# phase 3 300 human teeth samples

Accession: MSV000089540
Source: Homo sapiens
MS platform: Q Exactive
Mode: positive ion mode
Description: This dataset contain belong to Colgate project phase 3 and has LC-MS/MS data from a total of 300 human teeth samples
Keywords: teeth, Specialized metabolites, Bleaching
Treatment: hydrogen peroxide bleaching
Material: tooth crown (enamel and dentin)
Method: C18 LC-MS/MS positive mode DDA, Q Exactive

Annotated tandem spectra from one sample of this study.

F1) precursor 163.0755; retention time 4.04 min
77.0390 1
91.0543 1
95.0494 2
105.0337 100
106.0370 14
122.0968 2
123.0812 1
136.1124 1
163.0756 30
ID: Ion formula C10H11O2+; adduct and structure open. May be an in-source fragment. Estimated probability 1.00.
Peak formulas, by exact mass: 163.0756 precursor; 105.0337 C7H5O+ loss of C3H6O

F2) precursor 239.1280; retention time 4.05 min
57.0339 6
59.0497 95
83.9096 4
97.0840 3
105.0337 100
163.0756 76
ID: Ion C13H19O4+, likely [M+H]+ of C13H18O4; structure open. Estimated probability 0.98.
Peak formulas, by exact mass: 163.0756 C10H11O2+ loss of C3H8O2; 105.0337 C7H5O+ loss of C6H14O3; 59.0497 C3H7O+ loss of C10H12O3; 57.0339 C3H5O+ loss of C10H14O3
Chance of each structure for C13H18O4 [M+H]+: 2-[2-(2-methoxyethoxy)ethoxy]-1-phenylethanone, COCCOCCOCC(=O)c1ccccc1, p=0.14; 1-(2-hydroxypropoxy)propan-2-yl benzoate, CC(O)COCC(C)OC(=O)c1ccccc1, p=0.09; none of these, p=0.77

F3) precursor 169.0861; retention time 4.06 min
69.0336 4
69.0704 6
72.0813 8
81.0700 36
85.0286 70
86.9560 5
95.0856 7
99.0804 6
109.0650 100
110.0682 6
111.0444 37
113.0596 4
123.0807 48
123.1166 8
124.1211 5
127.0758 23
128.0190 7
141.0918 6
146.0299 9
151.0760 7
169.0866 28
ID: Ion formula C9H13O3+; adduct and structure open. Estimated probability 1.00.
Peak formulas, by exact mass: 169.0866 precursor; 151.0760 C9H11O2+ loss of H2O; 141.0918 C8H13O2+ loss of CO; 127.0758 C7H11O2+ loss of C2H2O; 123.0807 C8H11O+ loss of CH2O2; 113.0596 C6H9O2+ loss of C3H4O; 111.0444 C6H7O2+ loss of C3H6O; 109.0650 C7H9O+ loss of C2H4O2; 99.0804 C6H11O+ loss of C3H2O2; 95.0856 C7H11+ loss of C2H2O3; 85.0286 C4H5O2+ loss of C5H8O; 81.0700 C6H9+ loss of C3H4O3; 69.0704 C5H9+ loss of C4H4O3

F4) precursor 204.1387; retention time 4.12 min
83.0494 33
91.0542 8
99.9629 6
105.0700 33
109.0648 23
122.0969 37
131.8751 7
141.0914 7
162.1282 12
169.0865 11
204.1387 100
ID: Ion C13H18NO+, likely [M+H]+ of C13H17NO; structure open. Estimated probability 0.79.
Peak formulas, by exact mass: 204.1387 precursor; 162.1282 C11H16N+ loss of C2H2O; 122.0969 C8H12N+ loss of C5H6O; 109.0648 C7H9O+ loss of C6H9N; 105.0700 C8H9+ loss of C5H9NO; 91.0542 C7H7+ loss of C6H11NO; 83.0494 C5H7O+ loss of C8H11N

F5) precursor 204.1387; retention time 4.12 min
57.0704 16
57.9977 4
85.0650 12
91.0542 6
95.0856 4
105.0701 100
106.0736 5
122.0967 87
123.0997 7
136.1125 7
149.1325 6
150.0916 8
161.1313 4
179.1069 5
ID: Ion formula C13H18NO+; adduct and structure open. Estimated probability 0.99.
Peak formulas, by exact mass: 150.0916 C9H12NO+ loss of C4H6; 149.1325 C11H17+ loss of C2HNO; 136.1125 C9H14N+ loss of C4H4O; 122.0967 C8H12N+ loss of C5H6O; 105.0701 C8H9+ loss of C5H9NO; 95.0856 C7H11+ loss of C6H7NO; 91.0542 C7H7+ loss of C6H11NO; 85.0650 C5H9O+ loss of C8H9N; 57.0704 C4H9+ loss of C9H9NO
